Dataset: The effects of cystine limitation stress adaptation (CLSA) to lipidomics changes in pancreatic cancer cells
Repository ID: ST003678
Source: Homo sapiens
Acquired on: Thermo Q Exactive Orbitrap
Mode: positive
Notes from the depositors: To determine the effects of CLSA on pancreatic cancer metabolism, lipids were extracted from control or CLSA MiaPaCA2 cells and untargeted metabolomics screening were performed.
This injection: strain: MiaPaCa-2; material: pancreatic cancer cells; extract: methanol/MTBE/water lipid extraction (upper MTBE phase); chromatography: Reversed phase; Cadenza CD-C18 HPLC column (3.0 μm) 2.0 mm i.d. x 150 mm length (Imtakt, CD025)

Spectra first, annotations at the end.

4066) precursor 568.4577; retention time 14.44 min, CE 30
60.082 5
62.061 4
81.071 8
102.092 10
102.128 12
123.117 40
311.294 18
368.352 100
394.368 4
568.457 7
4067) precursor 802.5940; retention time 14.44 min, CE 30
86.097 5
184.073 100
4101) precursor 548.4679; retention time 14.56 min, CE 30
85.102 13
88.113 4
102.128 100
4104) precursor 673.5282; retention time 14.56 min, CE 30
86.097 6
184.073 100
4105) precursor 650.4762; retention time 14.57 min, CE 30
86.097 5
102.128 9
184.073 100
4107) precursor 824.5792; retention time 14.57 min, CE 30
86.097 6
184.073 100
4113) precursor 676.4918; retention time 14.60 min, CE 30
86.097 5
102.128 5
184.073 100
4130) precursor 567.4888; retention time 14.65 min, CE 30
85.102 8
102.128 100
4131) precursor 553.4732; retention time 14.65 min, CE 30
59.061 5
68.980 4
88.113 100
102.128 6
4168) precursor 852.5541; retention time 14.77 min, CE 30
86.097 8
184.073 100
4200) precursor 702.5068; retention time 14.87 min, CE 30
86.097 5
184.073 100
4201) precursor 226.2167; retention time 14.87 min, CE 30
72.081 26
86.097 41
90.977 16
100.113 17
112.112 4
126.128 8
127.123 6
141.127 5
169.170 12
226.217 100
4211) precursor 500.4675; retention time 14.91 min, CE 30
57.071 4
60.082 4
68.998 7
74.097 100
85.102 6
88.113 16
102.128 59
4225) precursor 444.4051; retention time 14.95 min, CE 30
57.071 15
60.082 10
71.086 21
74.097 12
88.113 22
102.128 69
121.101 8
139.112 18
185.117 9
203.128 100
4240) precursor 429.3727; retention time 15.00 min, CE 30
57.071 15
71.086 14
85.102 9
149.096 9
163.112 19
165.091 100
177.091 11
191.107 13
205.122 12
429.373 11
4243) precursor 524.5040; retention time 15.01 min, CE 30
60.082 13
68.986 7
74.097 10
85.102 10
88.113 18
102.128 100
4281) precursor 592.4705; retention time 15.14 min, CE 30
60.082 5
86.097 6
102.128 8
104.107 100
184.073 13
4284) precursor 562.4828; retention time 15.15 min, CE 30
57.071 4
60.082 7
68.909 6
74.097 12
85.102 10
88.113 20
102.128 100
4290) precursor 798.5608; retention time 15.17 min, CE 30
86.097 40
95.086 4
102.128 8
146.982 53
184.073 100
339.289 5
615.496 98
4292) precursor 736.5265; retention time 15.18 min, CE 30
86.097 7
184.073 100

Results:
4066 (568.4577): Composition C33H62NO6+; not identified further. Class: Fatty Acyls.
Peak formulas, by exact mass: m/z 568.457 C33H62NO6+ (precursor) | m/z 394.368 C25H48NO2+ | m/z 368.352 C23H46NO2+ | m/z 311.294 C20H39O2+ | m/z 123.117 C9H15+ | m/z 102.128 C6H16N+ | m/z 102.092 C5H12NO+ | m/z 81.071 C6H9+ | m/z 62.061 C2H8NO+ | m/z 60.082 C3H10N+
4067 (802.5940): Lipid PC 36:2;O (C44H84NO9P, [M+H]+); chains and positions are not fixed.
Peak formulas, by exact mass: m/z 184.073 C5H15NO4P+ | m/z 86.097 C5H12N+
4101 (548.4679): Level 4: C34H62NO4+.
Peak formulas, by exact mass: m/z 102.128 C6H16N+ | m/z 88.113 C5H14N+ | m/z 85.102 C6H13+
4104 (673.5282): sphingomyelin; SM 32:2;O2; C37H73N2O6P; [M+H]+.
Peak formulas, by exact mass: m/z 184.073 C5H15NO4P+ | m/z 86.097 C5H12N+
4105 (650.4762): [M+H]+ of PC 26:0, C34H68NO8P (rule-based lipid annotation).
Peak formulas, by exact mass: m/z 184.073 C5H15NO4P+ | m/z 102.128 C6H16N+ | m/z 86.097 C5H12N+
4107 (824.5792): Lipid PC 38:5;O (C46H82NO9P, [M+H]+); chains and positions are not fixed.
Peak formulas, by exact mass: m/z 184.073 C5H15NO4P+ | m/z 86.097 C5H12N+
4113 (676.4918): PC 28:1, C36H70NO8P, [M+H]+; phosphatidylcholine by its class-specific fragments.
Peak formulas, by exact mass: m/z 184.073 C5H15NO4P+ | m/z 102.128 C6H16N+ | m/z 86.097 C5H12N+
4130 (567.4888): Formula C37H62N2O2 ([M+H]+), rings plus double bonds: 8. No structure assigned.
Peak formulas, by exact mass: m/z 102.128 C6H16N+ | m/z 85.102 C6H13+
4131 (553.4732): C36H61N2O2+ fits the precursor and fragments; [M+H]+ of C36H60N2O2. Structure not assigned.
Peak formulas, by exact mass: m/z 102.128 C6H16N+ | m/z 88.113 C5H14N+ | m/z 59.061 C2H7N2+
4168 (852.5541): [M+H]+ of PC 42:11, C50H78NO8P (rule-based lipid annotation).
Peak formulas, by exact mass: m/z 184.073 C5H15NO4P+ | m/z 86.097 C5H12N+
4200 (702.5068): phosphatidylcholine; PC 30:2; C38H72NO8P; [M+H]+.
Peak formulas, by exact mass: m/z 184.073 C5H15NO4P+ | m/z 86.097 C5H12N+
4201 (226.2167): Composition C14H28NO+; not identified further.
Peak formulas, by exact mass: m/z 226.217 C14H28NO+ (precursor) | m/z 141.127 C9H17O+ | m/z 126.128 C8H16N+ | m/z 112.112 C7H14N+ | m/z 100.113 C6H14N+ | m/z 86.097 C5H12N+ | m/z 72.081 C4H10N+
4211 (500.4675): Precursor ion composition C30H62NO4+; no structure assigned.
Peak formulas, by exact mass: m/z 102.128 C6H16N+ | m/z 88.113 C5H14N+ | m/z 85.102 C6H13+ | m/z 74.097 C4H12N+ | m/z 68.998 C3HO2+ | m/z 60.082 C3H10N+ | m/z 57.071 C4H9+
4225 (444.4051): Composition C26H54NO4+; not identified further. Class: Fatty Acyls.
Peak formulas, by exact mass: m/z 203.128 C10H19O4+ | m/z 185.117 C10H17O3+ | m/z 139.112 C9H15O+ | m/z 121.101 C9H13+ | m/z 71.086 C5H11+ | m/z 57.071 C4H9+
4240 (429.3727): Composition C29H49O2+; not identified further. Class: Prenol lipids.
Peak formulas, by exact mass: m/z 429.373 C29H49O2+ (precursor) | m/z 205.122 C13H17O2+ | m/z 191.107 C12H15O2+ | m/z 177.091 C11H13O2+ | m/z 165.091 C10H13O2+ | m/z 163.112 C11H15O+ | m/z 149.096 C10H13O+ | m/z 85.102 C6H13+ | m/z 71.086 C5H11+ | m/z 57.071 C4H9+
4243 (524.5040): Best formula C33H65NO3 as [M+H]+; not identified further.
Peak formulas, by exact mass: m/z 102.128 C6H16N+ | m/z 88.113 C5H14N+ | m/z 85.102 C6H13+ | m/z 74.097 C4H12N+ | m/z 60.082 C3H10N+
4281 (592.4705): Lipid LPC O-24:1 (C32H66NO6P, [M+H]+); chains and positions are not fixed.
Peak formulas, by exact mass: m/z 184.073 C5H15NO4P+ | m/z 104.107 C5H14NO+ | m/z 102.128 C6H16N+ | m/z 86.097 C5H12N+ | m/z 60.082 C3H10N+
4284 (562.4828): Formula only (level 4): ion C35H64NO4+; adduct uncertain.
Peak formulas, by exact mass: m/z 85.102 C6H13+ | m/z 57.071 C4H9+
4290 (798.5608): Composition C42H82NNaO9P+; not identified further. Class: Glycerophospholipids. Another ion of the same compound would help confirm this.
Peak formulas, by exact mass: m/z 615.496 C37H68NaO5+ | m/z 339.289 C21H39O3+ | m/z 146.982 C2H5NaO4P+ | m/z 102.128 C6H16N+ | m/z 95.086 C7H11+ | m/z 86.097 C5H12N+
4292 (736.5265): Lipid: PC O-34:6 (C42H74NO7P, [M+H]+).
Peak formulas, by exact mass: m/z 184.073 C5H15NO4P+ | m/z 86.097 C5H12N+
